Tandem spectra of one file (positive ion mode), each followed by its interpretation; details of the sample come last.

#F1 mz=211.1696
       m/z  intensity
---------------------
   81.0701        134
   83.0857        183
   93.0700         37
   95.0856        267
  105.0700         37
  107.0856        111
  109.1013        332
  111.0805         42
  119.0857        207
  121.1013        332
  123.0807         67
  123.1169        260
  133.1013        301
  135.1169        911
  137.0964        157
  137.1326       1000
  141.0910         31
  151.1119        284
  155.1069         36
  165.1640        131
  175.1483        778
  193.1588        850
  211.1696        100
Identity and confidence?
The ion is C13H23O2+. Retention 9.6 min.
Assigned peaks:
  81.0701 = C6H9+
  83.0857 = C6H11+
  95.0856 = C7H11+
  107.0856 = C8H11+
  109.1013 = C8H13+
  111.0805 = C7H11O+
  121.1013 = C9H13+ (loss of C4H10O2)
  123.0807 = C8H11O+ (loss of C5H12O)
  123.1169 = C9H15+ (loss of C4H8O2)
  133.1013 = C10H13+ (loss of C3H10O2)
  135.1169 = C10H15+ (loss of C3H8O2)
  137.0964 = C9H13O+ (loss of C4H10O)
  137.1326 = C10H17+ (loss of C3H6O2)
  151.1119 = C10H15O+ (loss of C3H8O)
  165.1640 = C12H21+ (loss of CH2O2)
  175.1483 = C13H19+ (loss of 2 H2O)
  193.1588 = C13H21O+ (loss of H2O)
  211.1696 = C13H23O2+ (precursor)

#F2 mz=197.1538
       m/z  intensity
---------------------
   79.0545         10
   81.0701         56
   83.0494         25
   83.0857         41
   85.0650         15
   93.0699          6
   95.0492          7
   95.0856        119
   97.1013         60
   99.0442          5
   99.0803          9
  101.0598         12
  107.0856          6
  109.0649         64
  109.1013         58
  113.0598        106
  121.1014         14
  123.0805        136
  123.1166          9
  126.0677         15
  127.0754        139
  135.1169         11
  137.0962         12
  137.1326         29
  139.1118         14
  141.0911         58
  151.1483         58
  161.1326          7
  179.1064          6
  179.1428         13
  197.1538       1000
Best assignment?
The ion is C12H21O2+. Retention 9.6 min.
Assigned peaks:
  79.0545 = C6H7+
  81.0701 = C6H9+
  83.0494 = C5H7O+
  83.0857 = C6H11+
  85.0650 = C5H9O+
  93.0699 = C7H9+
  95.0492 = C6H7O+
  95.0856 = C7H11+
  97.1013 = C7H13+
  99.0803 = C6H11O+ (loss of C6H10O)
  101.0598 = C5H9O2+ (loss of C7H12)
  107.0856 = C8H11+ (loss of C4H10O2)
  109.0649 = C7H9O+ (loss of C5H12O)
  109.1013 = C8H13+ (loss of C4H8O2)
  113.0598 = C6H9O2+ (loss of C6H12)
  121.1014 = C9H13+ (loss of C3H8O2)
  123.0805 = C8H11O+ (loss of C4H10O)
  123.1166 = C9H15+ (loss of C3H6O2)
  127.0754 = C7H11O2+ (loss of C5H10)
  135.1169 = C10H15+ (loss of C2H6O2)
  137.0962 = C9H13O+ (loss of C3H8O)
  137.1326 = C10H17+ (loss of C2H4O2)
  139.1118 = C9H15O+ (loss of C3H6O)
  141.0911 = C8H13O2+ (loss of C4H8)
  151.1483 = C11H19+ (loss of CH2O2)
  161.1326 = C12H17+ (loss of 2 H2O)
  179.1428 = C12H19O+ (loss of H2O)
  197.1538 = C12H21O2+ (precursor)

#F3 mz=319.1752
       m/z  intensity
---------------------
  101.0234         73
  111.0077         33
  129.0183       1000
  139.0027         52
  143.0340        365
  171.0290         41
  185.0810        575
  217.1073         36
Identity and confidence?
Likely formula C15H26O7 ([M+H]+, ion C15H27O7+). Class: Carboxylic acids and derivatives. Retention 9.8 min.
Structure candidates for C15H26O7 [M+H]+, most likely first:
  CCCCOC(=O)CC(O)(CC(=O)OCCCC)C(=O)OC (in silico): 12%
  CCCCOC(=O)CC(O)(CC(=O)OC)C(=O)OCCCC (in silico): 7%
  CCCCOC(CC(=O)OC)(CC(=O)OCCC)C(=O)OC: 3%
  not listed: 78%
Assigned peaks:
  101.0234 = C4H5O3+
  129.0183 = C5H5O4+
  143.0340 = C6H7O4+
  171.0290 = C7H7O5+
  185.0810 = C9H13O4+

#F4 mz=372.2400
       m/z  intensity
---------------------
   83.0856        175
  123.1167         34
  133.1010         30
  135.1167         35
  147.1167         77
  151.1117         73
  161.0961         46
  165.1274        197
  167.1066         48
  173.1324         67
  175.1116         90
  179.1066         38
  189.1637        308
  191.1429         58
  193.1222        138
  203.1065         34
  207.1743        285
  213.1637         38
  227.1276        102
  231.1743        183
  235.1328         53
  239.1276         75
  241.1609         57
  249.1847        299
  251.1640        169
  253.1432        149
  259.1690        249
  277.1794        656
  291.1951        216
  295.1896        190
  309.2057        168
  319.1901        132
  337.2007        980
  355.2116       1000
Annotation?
Likely formula C19H30O6 ([M+NH4]+, ion C19H34NO6+). Retention 9.8 min.
Assigned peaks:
  83.0856 = C6H11+
  147.1167 = C11H15+
  151.1117 = C10H15O+
  161.0961 = C11H13O+
  165.1274 = C11H17O+
  167.1066 = C10H15O2+
  173.1324 = C13H17+
  175.1116 = C12H15O+
  189.1637 = C14H21+
  191.1429 = C13H19O+
  193.1222 = C12H17O2+
  207.1743 = C14H23O+
  227.1276 = C12H19O4+
  231.1743 = C16H23O+
  239.1276 = C13H19O4+
  249.1847 = C16H25O2+
  251.1640 = C15H23O3+
  253.1432 = C14H21O4+
  259.1690 = C17H23O2+
  277.1794 = C17H25O3+ (loss of C2H9NO3)
  291.1951 = C18H27O3+ (loss of CH7NO3)
  295.1896 = C17H27O4+ (loss of C2H7NO2)
  309.2057 = C18H29O4+ (loss of CH5NO2)
  319.1901 = C19H27O4+ (loss of 2 H2O + NH3)
  337.2007 = C19H29O5+ (loss of H2O + NH3)
  355.2116 = C19H31O6+ (loss of NH3)

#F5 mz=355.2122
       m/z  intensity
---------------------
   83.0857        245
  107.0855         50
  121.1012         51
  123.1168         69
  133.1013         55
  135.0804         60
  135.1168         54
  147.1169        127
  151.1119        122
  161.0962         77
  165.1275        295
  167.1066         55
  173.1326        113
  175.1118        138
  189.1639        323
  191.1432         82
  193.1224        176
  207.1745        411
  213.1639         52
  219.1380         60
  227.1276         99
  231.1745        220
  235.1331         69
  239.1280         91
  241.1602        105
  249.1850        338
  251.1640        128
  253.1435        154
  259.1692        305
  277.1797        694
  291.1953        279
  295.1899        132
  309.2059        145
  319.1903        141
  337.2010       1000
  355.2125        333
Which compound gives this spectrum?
The ion is C19H31O6+. Retention 9.8 min.
Assigned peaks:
  83.0857 = C6H11+
  107.0855 = C8H11+
  121.1012 = C9H13+
  123.1168 = C9H15+
  133.1013 = C10H13+
  135.0804 = C9H11O+
  135.1168 = C10H15+
  147.1169 = C11H15+
  151.1119 = C10H15O+
  161.0962 = C11H13O+
  165.1275 = C11H17O+
  167.1066 = C10H15O2+
  173.1326 = C13H17+
  175.1118 = C12H15O+
  189.1639 = C14H21+
  191.1432 = C13H19O+
  193.1224 = C12H17O2+
  207.1745 = C14H23O+
  213.1639 = C16H21+
  219.1380 = C14H19O2+
  227.1276 = C12H19O4+
  231.1745 = C16H23O+
  235.1331 = C14H19O3+
  239.1280 = C13H19O4+
  249.1850 = C16H25O2+
  251.1640 = C15H23O3+
  253.1435 = C14H21O4+
  259.1692 = C17H23O2+ (loss of C2H8O4)
  277.1797 = C17H25O3+ (loss of C2H6O3)
  291.1953 = C18H27O3+ (loss of CH2O2 + H2O)
  295.1899 = C17H27O4+ (loss of C2H4O2)
  309.2059 = C18H29O4+ (loss of CH2O2)
  319.1903 = C19H27O4+ (loss of 2 H2O)
  337.2010 = C19H29O5+ (loss of H2O)
  355.2125 = C19H31O6+ (precursor)

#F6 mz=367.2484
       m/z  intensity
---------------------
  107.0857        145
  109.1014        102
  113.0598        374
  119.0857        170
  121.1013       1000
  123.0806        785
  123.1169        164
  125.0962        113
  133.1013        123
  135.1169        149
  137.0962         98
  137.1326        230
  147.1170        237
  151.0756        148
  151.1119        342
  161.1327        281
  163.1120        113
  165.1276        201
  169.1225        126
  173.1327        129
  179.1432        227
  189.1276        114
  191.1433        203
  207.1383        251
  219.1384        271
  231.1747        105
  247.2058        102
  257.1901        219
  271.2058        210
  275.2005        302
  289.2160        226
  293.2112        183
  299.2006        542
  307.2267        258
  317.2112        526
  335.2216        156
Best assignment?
The ion is C21H35O5+. Retention 9.9 min.
Assigned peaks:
  107.0857 = C8H11+
  109.1014 = C8H13+
  113.0598 = C6H9O2+
  119.0857 = C9H11+
  121.1013 = C9H13+
  123.0806 = C8H11O+
  123.1169 = C9H15+
  125.0962 = C8H13O+
  133.1013 = C10H13+
  135.1169 = C10H15+
  137.0962 = C9H13O+
  137.1326 = C10H17+
  147.1170 = C11H15+
  151.0756 = C9H11O2+
  151.1119 = C10H15O+
  161.1327 = C12H17+
  163.1120 = C11H15O+
  165.1276 = C11H17O+
  169.1225 = C10H17O2+
  173.1327 = C13H17+
  179.1432 = C12H19O+
  189.1276 = C13H17O+
  191.1433 = C13H19O+
  207.1383 = C13H19O2+
  219.1384 = C14H19O2+
  231.1747 = C16H23O+
  247.2058 = C17H27O+
  257.1901 = C18H25O+
  271.2058 = C19H27O+ (loss of C2H8O4)
  275.2005 = C18H27O2+ (loss of C3H8O3)
  289.2160 = C19H29O2+ (loss of C2H6O3)
  293.2112 = C18H29O3+ (loss of C3H6O2)
  299.2006 = C20H27O2+ (loss of CH8O3)
  307.2267 = C19H31O3+ (loss of C2H4O2)
  317.2112 = C20H29O3+ (loss of CH6O2)
  335.2216 = C20H31O4+ (loss of CH4O)

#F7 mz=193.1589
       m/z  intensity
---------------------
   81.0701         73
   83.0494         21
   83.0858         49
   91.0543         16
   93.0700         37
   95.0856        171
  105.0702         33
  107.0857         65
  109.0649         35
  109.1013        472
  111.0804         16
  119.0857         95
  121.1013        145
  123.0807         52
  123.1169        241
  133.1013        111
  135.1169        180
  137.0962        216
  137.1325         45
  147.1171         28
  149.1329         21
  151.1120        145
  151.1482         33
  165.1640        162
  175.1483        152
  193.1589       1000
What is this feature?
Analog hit: 3-(2-methylpropyl)-3a,4,5,6-tetrahydro-2-benzofuran-1(3h)-one | CC(C)CC1OC(=O)C2=CCCCC21 | [M+H-H2O]+ | delta +16.0313 | +CH4. Ion formula C13H21O+. The link is tentative. Retention 9.9 min.
Assigned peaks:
  81.0701 = C6H9+
  83.0494 = C5H7O+
  83.0858 = C6H11+
  91.0543 = C7H7+
  93.0700 = C7H9+
  95.0856 = C7H11+ (loss of C6H10O)
  105.0702 = C8H9+ (loss of C5H12O)
  107.0857 = C8H11+ (loss of C5H10O)
  109.0649 = C7H9O+ (loss of C6H12)
  109.1013 = C8H13+ (loss of C5H8O)
  111.0804 = C7H11O+ (loss of C6H10)
  119.0857 = C9H11+ (loss of C4H10O)
  121.1013 = C9H13+ (loss of C4H8O)
  123.0807 = C8H11O+ (loss of C5H10)
  123.1169 = C9H15+ (loss of C4H6O)
  133.1013 = C10H13+ (loss of C3H8O)
  135.1169 = C10H15+ (loss of C3H6O)
  137.0962 = C9H13O+ (loss of C4H8)
  137.1325 = C10H17+ (loss of C3H4O)
  147.1171 = C11H15+ (loss of C2H6O)
  149.1329 = C11H17+ (loss of C2H4O)
  151.1120 = C10H15O+ (loss of C3H6)
  151.1482 = C11H19+ (loss of C2H2O)
  165.1640 = C12H21+ (loss of CO)
  175.1483 = C13H19+ (loss of H2O)
  193.1589 = C13H21O+ (precursor)

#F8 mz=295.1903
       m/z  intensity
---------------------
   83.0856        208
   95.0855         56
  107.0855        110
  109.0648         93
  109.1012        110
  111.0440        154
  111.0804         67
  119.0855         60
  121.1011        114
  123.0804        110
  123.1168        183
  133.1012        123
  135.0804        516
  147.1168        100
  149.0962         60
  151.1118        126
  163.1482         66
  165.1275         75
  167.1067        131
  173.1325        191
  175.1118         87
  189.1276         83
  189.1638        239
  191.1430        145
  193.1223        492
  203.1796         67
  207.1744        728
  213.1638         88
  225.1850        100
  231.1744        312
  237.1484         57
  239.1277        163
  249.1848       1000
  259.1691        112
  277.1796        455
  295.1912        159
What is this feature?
Tentative composition C17H27O4+. Retention 10.0 min.
Assigned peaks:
  83.0856 = C6H11+
  95.0855 = C7H11+
  107.0855 = C8H11+
  109.0648 = C7H9O+
  109.1012 = C8H13+
  111.0440 = C6H7O2+
  111.0804 = C7H11O+
  119.0855 = C9H11+
  121.1011 = C9H13+
  123.0804 = C8H11O+
  123.1168 = C9H15+
  133.1012 = C10H13+
  135.0804 = C9H11O+
  147.1168 = C11H15+
  149.0962 = C10H13O+
  151.1118 = C10H15O+
  163.1482 = C12H19+
  165.1275 = C11H17O+
  167.1067 = C10H15O2+
  173.1325 = C13H17+
  175.1118 = C12H15O+
  189.1276 = C13H17O+
  189.1638 = C14H21+
  191.1430 = C13H19O+
  193.1223 = C12H17O2+
  203.1796 = C15H23+ (loss of C2H4O4)
  207.1744 = C14H23O+ (loss of C3H4O3)
  213.1638 = C16H21+ (loss of CH6O4)
  225.1850 = C14H25O2+ (loss of C3H2O2)
  231.1744 = C16H23O+ (loss of CH2O2 + H2O)
  237.1484 = C14H21O3+ (loss of C3H6O)
  239.1277 = C13H19O4+ (loss of C4H8)
  249.1848 = C16H25O2+ (loss of CH2O2)
  259.1691 = C17H23O2+ (loss of 2 H2O)
  277.1796 = C17H25O3+ (loss of H2O)
  295.1912 = C17H27O4+ (precursor)

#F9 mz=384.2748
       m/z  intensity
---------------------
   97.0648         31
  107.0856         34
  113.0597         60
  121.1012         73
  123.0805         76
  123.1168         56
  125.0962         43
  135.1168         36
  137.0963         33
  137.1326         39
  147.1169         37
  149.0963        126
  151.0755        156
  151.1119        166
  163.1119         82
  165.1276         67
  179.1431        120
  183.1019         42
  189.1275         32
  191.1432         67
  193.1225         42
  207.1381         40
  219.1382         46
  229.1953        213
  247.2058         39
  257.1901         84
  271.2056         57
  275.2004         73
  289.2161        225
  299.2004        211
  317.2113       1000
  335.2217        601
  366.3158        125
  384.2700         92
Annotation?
Likely formula C21H34O5 ([M+NH4]+, ion C21H38NO5+). Retention 10.0 min.
Assigned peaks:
  113.0597 = C6H9O2+
  121.1012 = C9H13+
  123.0805 = C8H11O+
  123.1168 = C9H15+
  125.0962 = C8H13O+
  149.0963 = C10H13O+
  151.0755 = C9H11O2+
  151.1119 = C10H15O+
  163.1119 = C11H15O+
  165.1276 = C11H17O+
  179.1431 = C12H19O+
  183.1019 = C10H15O3+
  191.1432 = C13H19O+
  193.1225 = C12H17O2+
  257.1901 = C18H25O+
  271.2056 = C19H27O+
  275.2004 = C18H27O2+
  289.2161 = C19H29O2+ (loss of C2H9NO3)
  299.2004 = C20H27O2+ (loss of CH11NO3)
  317.2113 = C20H29O3+ (loss of CH9NO2)
  335.2217 = C20H31O4+ (loss of CH7NO)

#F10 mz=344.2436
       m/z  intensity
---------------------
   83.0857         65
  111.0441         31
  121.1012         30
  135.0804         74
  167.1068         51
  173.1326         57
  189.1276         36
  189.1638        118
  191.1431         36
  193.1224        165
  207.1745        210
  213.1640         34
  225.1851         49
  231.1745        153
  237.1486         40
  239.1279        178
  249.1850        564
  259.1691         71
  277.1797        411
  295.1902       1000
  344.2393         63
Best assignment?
Likely formula C18H30O5 ([M+NH4]+, ion C18H34NO5+). Retention 10.0 min.
Assigned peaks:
  83.0857 = C6H11+
  135.0804 = C9H11O+
  167.1068 = C10H15O2+
  173.1326 = C13H17+
  189.1638 = C14H21+
  207.1745 = C14H23O+
  225.1851 = C14H25O2+
  231.1745 = C16H23O+
  249.1850 = C16H25O2+ (loss of C2H9NO3)
  259.1691 = C17H23O2+ (loss of CH11NO3)
  277.1797 = C17H25O3+ (loss of CH9NO2)
  295.1902 = C17H27O4+ (loss of CH7NO)

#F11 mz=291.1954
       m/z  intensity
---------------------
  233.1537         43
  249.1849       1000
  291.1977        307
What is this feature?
The ion is C18H27O3+. Retention 10.1 min.
Assigned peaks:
  233.1537 = C15H21O2+ (loss of C3H6O)
  249.1849 = C16H25O2+ (loss of C2H2O)
  291.1977 = C18H27O3+ (precursor)

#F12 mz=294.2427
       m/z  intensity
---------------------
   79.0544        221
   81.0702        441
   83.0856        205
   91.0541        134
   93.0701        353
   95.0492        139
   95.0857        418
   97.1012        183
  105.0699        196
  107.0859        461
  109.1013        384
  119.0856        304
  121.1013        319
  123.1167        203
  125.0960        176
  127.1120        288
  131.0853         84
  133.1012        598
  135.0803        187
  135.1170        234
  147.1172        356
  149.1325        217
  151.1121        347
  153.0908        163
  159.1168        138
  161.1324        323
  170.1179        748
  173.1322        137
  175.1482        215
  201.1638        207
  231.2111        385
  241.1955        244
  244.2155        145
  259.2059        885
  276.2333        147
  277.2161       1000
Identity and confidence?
The ion is C18H32NO2+. Retention 10.1 min.
Assigned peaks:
  79.0544 = C6H7+
  81.0702 = C6H9+
  83.0856 = C6H11+
  91.0541 = C7H7+
  93.0701 = C7H9+
  95.0492 = C6H7O+
  95.0857 = C7H11+
  97.1012 = C7H13+
  105.0699 = C8H9+
  107.0859 = C8H11+
  109.1013 = C8H13+
  119.0856 = C9H11+
  121.1013 = C9H13+
  123.1167 = C9H15+
  125.0960 = C8H13O+
  127.1120 = C8H15O+
  131.0853 = C10H11+
  133.1012 = C10H13+
  135.0803 = C9H11O+
  135.1170 = C10H15+
  147.1172 = C11H15+
  149.1325 = C11H17+
  151.1121 = C10H15O+
  153.0908 = C9H13O2+
  159.1168 = C12H15+
  161.1324 = C12H17+
  170.1179 = C9H16NO2+
  175.1482 = C13H19+
  201.1638 = C15H21+ (loss of C3H11NO2)
  231.2111 = C17H27+ (loss of CH5NO2)
  241.1955 = C18H25+ (loss of 2 H2O + NH3)
  259.2059 = C18H27O+ (loss of H2O + NH3)
  276.2333 = C18H30NO+ (loss of H2O)
  277.2161 = C18H29O2+ (loss of NH3)

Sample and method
Source given for the study: environmental samples
Mass spectrometer: Q Exactive
Sample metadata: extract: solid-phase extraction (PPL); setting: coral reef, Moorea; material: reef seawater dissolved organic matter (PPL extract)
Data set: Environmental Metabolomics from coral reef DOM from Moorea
